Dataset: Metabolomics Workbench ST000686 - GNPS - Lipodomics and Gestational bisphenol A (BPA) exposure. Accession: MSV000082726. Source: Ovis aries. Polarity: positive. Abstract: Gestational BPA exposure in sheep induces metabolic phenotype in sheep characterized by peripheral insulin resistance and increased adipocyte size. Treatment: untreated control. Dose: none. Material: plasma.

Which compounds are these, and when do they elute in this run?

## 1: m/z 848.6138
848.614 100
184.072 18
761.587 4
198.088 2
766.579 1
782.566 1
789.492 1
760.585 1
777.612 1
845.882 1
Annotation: Level 4: C49H87NO8P+. RT 410 s.
Assigned peaks: m/z 184.072 C5H15NO4P+ | m/z 198.088 C6H17NO4P+ | m/z 766.579 C44H81NO7P+ (C5H6O lost) | m/z 777.612 C47H86O6P+ (C2HNO2 lost) | m/z 782.566 C44H81NO8P+ (C5H6 lost) | m/z 848.614 C49H87NO8P+ precursor

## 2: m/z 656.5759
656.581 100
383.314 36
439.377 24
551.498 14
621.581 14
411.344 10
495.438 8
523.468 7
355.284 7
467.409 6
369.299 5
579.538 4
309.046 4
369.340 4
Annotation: Ion formula probably C39H78NO6+. RT 526 s.
Assigned peaks: m/z 355.284 C21H39O4+ | m/z 369.299 C22H41O4+ | m/z 383.314 C23H43O4+ | m/z 411.344 C25H47O4+ | m/z 439.377 C27H51O4+ | m/z 467.409 C29H55O4+ (C10H23NO2 lost) | m/z 495.438 C31H59O4+ (C8H19NO2 lost) | m/z 523.468 C33H63O4+ (C6H15NO2 lost) | m/z 551.498 C35H67O4+ (C4H11NO2 lost) | m/z 579.538 C37H71O4+ (C2H7NO2 lost) | m/z 656.581 C39H78NO6+ precursor

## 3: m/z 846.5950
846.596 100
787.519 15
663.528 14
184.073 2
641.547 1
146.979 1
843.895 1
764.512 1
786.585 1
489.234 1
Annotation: Ion formula probably C47H86NNaO8P+. RT 440 s.
Assigned peaks: m/z 787.519 C44H77NaO8P+ (C3H9N lost) | m/z 846.596 C47H86NNaO8P+ precursor

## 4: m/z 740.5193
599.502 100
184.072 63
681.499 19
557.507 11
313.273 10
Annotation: The ion is C41H75NO8P+. Likely class: Glycerophospholipids. RT 388 s.
Assigned peaks: m/z 184.072 C5H15NO4P+ | m/z 313.273 C19H37O3+ | m/z 557.507 C34H70O3P+ (C7H5NO5 lost) | m/z 599.502 C39H67O4+ (C2H8NO4P lost)

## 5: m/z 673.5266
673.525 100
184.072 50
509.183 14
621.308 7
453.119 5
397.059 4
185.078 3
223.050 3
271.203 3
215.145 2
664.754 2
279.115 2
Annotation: Fragments are those of a sphingomyelin. Mass fits SM 32:2;O2, C37H73N2O6P, as [M+H]+. RT 278 s.
Assigned peaks: m/z 184.072 C5H15NO4P+ | m/z 271.203 C14H27N2O3+ | m/z 673.525 C37H74N2O6P+ precursor

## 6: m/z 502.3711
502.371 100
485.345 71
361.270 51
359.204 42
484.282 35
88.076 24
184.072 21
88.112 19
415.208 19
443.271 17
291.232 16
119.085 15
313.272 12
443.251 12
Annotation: The ion is C27H52NO7+. RT 86 s.
Assigned peaks: m/z 119.085 C9H11+ | m/z 313.272 C19H37O3+ (C8H15NO4 lost) | m/z 359.204 C18H31O7+ (C9H21N lost) | m/z 485.345 C27H49O7+ (NH3 lost) | m/z 502.371 C27H52NO7+ precursor

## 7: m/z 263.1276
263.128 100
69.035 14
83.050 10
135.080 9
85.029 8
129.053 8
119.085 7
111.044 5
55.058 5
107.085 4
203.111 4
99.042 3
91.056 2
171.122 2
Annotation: The ion is C15H19O4+. RT 132 s.
Assigned peaks: m/z 69.035 C4H5O+ (C11H14O3 lost) | m/z 83.050 C5H7O+ (C10H12O3 lost) | m/z 85.029 C4H5O2+ (C11H14O2 lost) | m/z 107.085 C8H11+ (C7H8O4 lost) | m/z 111.044 C6H7O2+ (C9H12O2 lost) | m/z 119.085 C9H11+ (C6H8O4 lost) | m/z 129.053 C6H9O3+ (C9H10O lost) | m/z 135.080 C9H11O+ (C6H8O3 lost) | m/z 263.128 C15H19O4+ precursor

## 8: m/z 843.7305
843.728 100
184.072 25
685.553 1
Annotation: C49H100N2O6P+; most likely C49H99N2O6P as [M+H]+. No structure assigned. Likely class: Sphingolipids. RT 540 s.
Assigned peaks: m/z 184.072 C5H15NO4P+ | m/z 685.553 C40H78O6P+ (C9H22N2 lost) | m/z 843.728 C49H100N2O6P+ precursor

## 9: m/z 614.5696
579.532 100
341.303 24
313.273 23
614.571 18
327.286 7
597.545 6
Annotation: Lipid: DG 16:0_18:0 (C37H72O5, [M+NH4]+). RT 505 s.
Assigned peaks: m/z 313.273 C19H37O3+ | m/z 327.286 C20H39O3+ | m/z 341.303 C21H41O3+ | m/z 579.532 C37H71O4+ (H2O + NH3 lost) | m/z 597.545 C37H73O5+ (NH3 lost) | m/z 614.571 C37H76NO5+ precursor

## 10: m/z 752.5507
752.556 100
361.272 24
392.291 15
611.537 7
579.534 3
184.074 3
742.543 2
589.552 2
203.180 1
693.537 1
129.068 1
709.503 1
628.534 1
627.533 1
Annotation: The ion is C43H79NO7P+. Likely class: Glycerophospholipids. RT 444 s.
Assigned peaks: m/z 203.180 C15H23+ | m/z 361.272 C23H37O3+ | m/z 579.534 C37H71O4+ (C6H8NO3P lost) | m/z 589.552 C39H73O3+ (C4H6NO4P lost) | m/z 611.537 C41H71O3+ (C2H8NO4P lost) | m/z 627.533 C41H71O4+ (C2H8NO3P lost) | m/z 752.556 C43H79NO7P+ precursor

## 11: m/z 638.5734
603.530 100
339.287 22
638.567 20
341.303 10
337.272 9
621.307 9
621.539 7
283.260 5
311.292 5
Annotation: diacylglycerol; DG 36:2; C39H72O5; [M+NH4]+. RT 490 s.
Assigned peaks: m/z 311.292 C20H39O2+ | m/z 337.272 C21H37O3+ | m/z 339.287 C21H39O3+ | m/z 341.303 C21H41O3+ | m/z 603.530 C39H71O4+ (H2O + NH3 lost) | m/z 638.567 C39H76NO5+ precursor

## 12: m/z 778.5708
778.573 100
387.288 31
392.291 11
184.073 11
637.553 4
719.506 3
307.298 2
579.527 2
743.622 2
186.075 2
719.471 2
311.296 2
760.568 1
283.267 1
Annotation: The ion is C45H81NO7P+. Likely class: Glycerophospholipids. RT 444 s.
Assigned peaks: m/z 184.073 C5H15NO4P+ | m/z 307.298 C21H39O+ | m/z 311.296 C20H39O2+ | m/z 387.288 C25H39O3+ | m/z 719.506 C42H72O7P+ (C3H9N lost) | m/z 760.568 C45H79NO6P+ (H2O lost) | m/z 778.573 C45H81NO7P+ precursor

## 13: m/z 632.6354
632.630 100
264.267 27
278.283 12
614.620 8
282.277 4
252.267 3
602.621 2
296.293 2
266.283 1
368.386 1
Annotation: Fragments are those of a ceramide. Mass fits Cer 42:1;O2, C42H83NO3, as [M+H-H2O]+. RT 531 s.
Assigned peaks: m/z 252.267 C17H34N+ | m/z 264.267 C18H34N+ | m/z 266.283 C18H36N+ | m/z 278.283 C19H36N+ | m/z 282.277 C18H36NO+ | m/z 296.293 C19H38NO+ | m/z 602.621 C41H80NO+ (CH2O lost) | m/z 614.620 C42H80NO+ (H2O lost) | m/z 632.630 C42H82NO2+ precursor

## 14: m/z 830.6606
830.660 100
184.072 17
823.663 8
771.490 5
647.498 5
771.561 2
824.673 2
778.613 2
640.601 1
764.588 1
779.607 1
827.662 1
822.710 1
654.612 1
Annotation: phosphatidylcholine; PC 39:1; C47H92NO8P; [M+H]+. Only the total of carbons and double bonds is known. RT 506 s.
Assigned peaks: m/z 184.072 C5H15NO4P+ | m/z 647.498 C36H72O7P+ (C11H21NO lost) | m/z 764.588 C45H83NO6P+ (C2H10O2 lost) | m/z 778.613 C46H85NO6P+ (CH8O2 lost) | m/z 830.660 C47H93NO8P+ precursor

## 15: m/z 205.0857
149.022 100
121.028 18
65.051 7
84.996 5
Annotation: C12H13O3+; most likely C12H12O3 as [M+H]+. No structure assigned. RT 208 s.
Ranked candidates for C12H14O4 [M+H-H2O]+: Diethyl phthalate, CCOC(=O)c1ccccc1C(=O)OCC, p=0.14 | not listed, p=0.86
Assigned peaks: m/z 121.028 C7H5O2+ (C5H8O lost) | m/z 149.022 C8H5O3+ (C4H8 lost)

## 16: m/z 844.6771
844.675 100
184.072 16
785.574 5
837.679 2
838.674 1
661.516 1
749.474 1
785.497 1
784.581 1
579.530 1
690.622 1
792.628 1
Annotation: PC 40:1, C48H94NO8P, [M+H]+; phosphatidylcholine by its class-specific fragments. RT 524 s.
Assigned peaks: m/z 184.072 C5H15NO4P+ | m/z 661.516 C37H74O7P+ (C11H21NO lost) | m/z 844.675 C48H95NO8P+ precursor

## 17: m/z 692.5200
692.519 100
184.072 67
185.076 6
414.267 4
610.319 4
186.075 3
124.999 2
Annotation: Level 3: PC 29:0 | C37H74NO8P | [M+H]+. RT 344 s.
Assigned peaks: m/z 184.072 C5H15NO4P+ | m/z 692.519 C37H75NO8P+ precursor

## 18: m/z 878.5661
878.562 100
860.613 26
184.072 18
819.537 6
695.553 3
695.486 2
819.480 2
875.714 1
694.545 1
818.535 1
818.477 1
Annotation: [M+H]+ of PC 44:12, C52H80NO8P (rule-based lipid annotation). RT 344 s.
Assigned peaks: m/z 184.072 C5H15NO4P+ | m/z 695.553 C45H76O3P+ (C7H5NO5 lost) | m/z 819.537 C50H76O7P+ (C2H5NO lost) | m/z 878.562 C52H81NO8P+ precursor

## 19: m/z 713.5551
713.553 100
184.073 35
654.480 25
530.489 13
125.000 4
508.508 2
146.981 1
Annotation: The ion is C38H79N2NaO6P+. Likely class: Sphingolipids. RT 352 s.
Assigned peaks: m/z 508.508 C33H66NO2+ | m/z 654.480 C35H70NNaO6P+ (C3H9N lost) | m/z 713.553 C38H79N2NaO6P+ precursor
